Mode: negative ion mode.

{"id": "F1", "precursor_mz": 369.0824, "charge": "1-", "MZ": [223.046, 205.036, 163.040, 145.030, 129.019, 119.050, 111.009, 101.024, 85.030, 84.022, 83.014, 73.029, 72.993, 71.014, 67.019, 59.014, 57.035, 55.019], "RelativeIntensity": [16, 11, 11, 3, 25, 24, 23, 6, 100, 4, 17, 4, 5, 14, 4, 4, 23, 7], "ion": ["C7H11O8-", "C7H9O7-", "C9H7O3-", "", "C5H5O4-", "C8H7O-", "C5H3O3-", "C4H5O3-", "C4H5O2-", "", "C4H3O2-", "", "C2HO3-", "C3H3O2-", "", "", "C3H5O-", "C3H3O-"]}
Interpretation: C16H17O10-; most likely C16H18O10 as [M-H]-. No structure assigned. Confidence 0.98. RT 4.3 min. Collision energy 60.
Possible structures for C16H18O10 [M-H]- (probability): COC(C(O)C(=O)O)C(O)C(OC(=O)C=Cc1ccc(O)cc1)C(=O)O (in silico) (0.09); COC(C(OC(=O)C=Cc1ccc(O)cc1)C(=O)O)C(O)C(O)C(=O)O (in silico) (0.04); not listed (0.87)

{"id": "F2", "precursor_mz": 453.1038, "charge": "1-", "MZ": [453.104, 327.073, 313.057, 285.063, 183.030, 169.014, 168.006, 151.004, 139.040, 125.025, 124.017, 123.009, 107.014, 95.014, 78.011, 71.014], "RelativeIntensity": [49, 7, 15, 4, 5, 27, 7, 7, 10, 44, 100, 31, 23, 5, 11, 3], "ion": ["C20H21O12- precursor", "C14H15O9-", "C13H13O9-", "", "C8H7O5-", "C7H5O5-", "", "", "C7H7O3-", "C6H5O3-", "C6H4O3-•", "", "", "C5H3O2-", "", ""]}
Interpretation: Composition C20H21O12-; not identified further. Confidence 1.00. RT 4.4 min. Collision energy 60.

{"id": "F3", "precursor_mz": 382.1142, "charge": "1-", "MZ": [382.115, 249.063, 237.062, 220.063, 202.051, 158.061, 157.054, 132.046, 130.066, 129.059, 116.051, 115.056, 101.025, 87.009, 85.030, 75.009, 71.014, 59.014], "RelativeIntensity": [10, 7, 5, 4, 33, 100, 6, 36, 23, 4, 7, 12, 3, 13, 4, 21, 9, 18], "ion": ["C17H20NO9- precursor", "", "C8H13O8-", "", "C11H8NO3-", "C10H8NO-", "", "C8H6NO-", "C9H8N-", "", "C8H6N-", "C9H7-", "", "C3H3O3-", "", "C2H3O3-", "C3H3O2-", "C2H3O2-"]}
Interpretation: C17H20NO9-; most likely C17H21NO9 as [M-H]-. No structure assigned. Confidence 0.99. RT 4.4 min. Collision energy 60.
Possible structures for C17H21NO9 [M-H]- (probability): O=C(O)C(Cc1c[nH]c2ccc(O)cc12)OC1OC(CO)C(O)C(O)C1O (in silico) (0.09); O=C(O)C(CC1C(=O)Nc2ccccc21)OC1OC(CO)C(O)C(O)C1O (in silico) (0.03); not listed (0.88)

{"id": "F4", "precursor_mz": 144.0453, "charge": "1-", "MZ": [144.046, 116.051, 102.035, 100.933, 65.999], "RelativeIntensity": [100, 1, 1, 1, 1], "ion": ["C9H6NO- precursor", "C8H6N- (loss of CO)", "C7H4N- (loss of C2H2O)", "", "C3NO- (loss of C6H6)"]}
Interpretation: C9H6NO-; most likely C9H7NO as [M-H]-. No structure assigned. Confidence 0.98. RT 4.3 min. Collision energy 60.
Possible structures for C9H7NO [M-H]- (probability): Benzoylacetonitrile, N#CCC(=O)c1ccccc1 (0.29); 4-Hydroxyquinoline, Oc1ccnc2ccccc12 (0.10); not listed (0.61)

{"id": "F5", "precursor_mz": 431.1556, "charge": "1-", "MZ": [431.158, 219.124, 191.056, 149.046, 131.990, 131.035, 119.050, 119.035, 113.024, 101.024, 99.009, 89.024, 85.029, 73.029, 71.014, 59.014, 57.023], "RelativeIntensity": [15, 8, 11, 19, 7, 11, 25, 10, 10, 27, 23, 64, 10, 21, 58, 100, 5], "ion": ["C19H27O11- precursor", "", "C7H11O6-", "C5H9O5-", "", "C5H7O4-", "C8H7O-", "C4H7O4-", "C5H5O3-", "C4H5O3-", "C4H3O3-", "C3H5O3-", "C4H5O2-", "C3H5O2-", "C3H3O2-", "C2H3O2-", ""]}
Interpretation: Neutral formula C19H28O11 ([M-H]-); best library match osmanthuside H, SMILES OCC1(O)COC(OCC2OC(OCCc3ccc(O)cc3)C(O)C(O)C2O)C1O. The isomer Darendoside A (OCC1OC(OCCc2ccc(O)cc2)C(OC2OCC(O)(CO)C2O)C(O)C1O) fits about as well. Class: Organooxygen compounds. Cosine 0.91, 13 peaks. RT 4.3 min. Collision energy 60.

{"id": "F6", "precursor_mz": 567.0964, "charge": "1-", "MZ": [453.104, 327.073, 313.057, 285.062, 183.030, 169.014, 139.040, 125.025, 124.017, 123.009, 112.986, 107.014, 78.959, 78.011, 68.996], "RelativeIntensity": [100, 4, 13, 4, 4, 22, 10, 36, 69, 22, 25, 12, 4, 5, 78], "ion": ["", "", "", "", "C8H7O5-", "C7H5O5-", "C7H7O3-", "C6H5O3-", "C6H4O3-•", "", "C2F3O2-", "", "", "", "CF3-"]}
Interpretation: Composition C22H22F3O14-; not identified further. Likely class: Organooxygen compounds. Another ion of the same compound would help confirm this. Confidence 0.98. RT 4.4 min. Collision energy 60.

{"id": "F7", "precursor_mz": 337.1056, "charge": "1-", "MZ": [96.970, 78.959], "RelativeIntensity": [59, 100], "ion": ["H2O4P-", "O3P-"]}
Interpretation: C13H22O8P-; most likely C13H23O8P as [M-H]-. No structure assigned. Confidence 0.74. RT 4.4 min. Collision energy 60.

{"id": "F8", "precursor_mz": 469.1712, "charge": "1-", "MZ": [361.130, 225.078, 210.054, 195.066, 180.043, 179.035, 165.019, 164.012, 137.024, 136.017, 109.029, 67.019], "RelativeIntensity": [3, 10, 3, 50, 26, 13, 100, 5, 59, 5, 14, 8], "ion": ["", "C11H13O5-", "", "C10H11O4-", "C9H8O4-•", "C9H7O4-", "C8H5O4-", "", "C7H5O3-", "", "C6H5O2-", "C4H3O-"]}
Interpretation: C22H29O11-; most likely C22H30O11 as [M-H]-. No structure assigned. Confidence 0.91. RT 4.4 min. Collision energy 60.
Possible structures for C22H30O11 [M-H]- (probability): COc1cc(C(O)C(CO)Oc2c(OC)cc(C(O)C(O)CO)cc2OC)cc(OC)c1O (in silico) (0.19); not listed (0.81)

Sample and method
Organism: Quercus ilex
Acquired on: Thermo Q Exactive Orbitrap
Material: leaf
Method: negative mode
Time: day 12
Treatment: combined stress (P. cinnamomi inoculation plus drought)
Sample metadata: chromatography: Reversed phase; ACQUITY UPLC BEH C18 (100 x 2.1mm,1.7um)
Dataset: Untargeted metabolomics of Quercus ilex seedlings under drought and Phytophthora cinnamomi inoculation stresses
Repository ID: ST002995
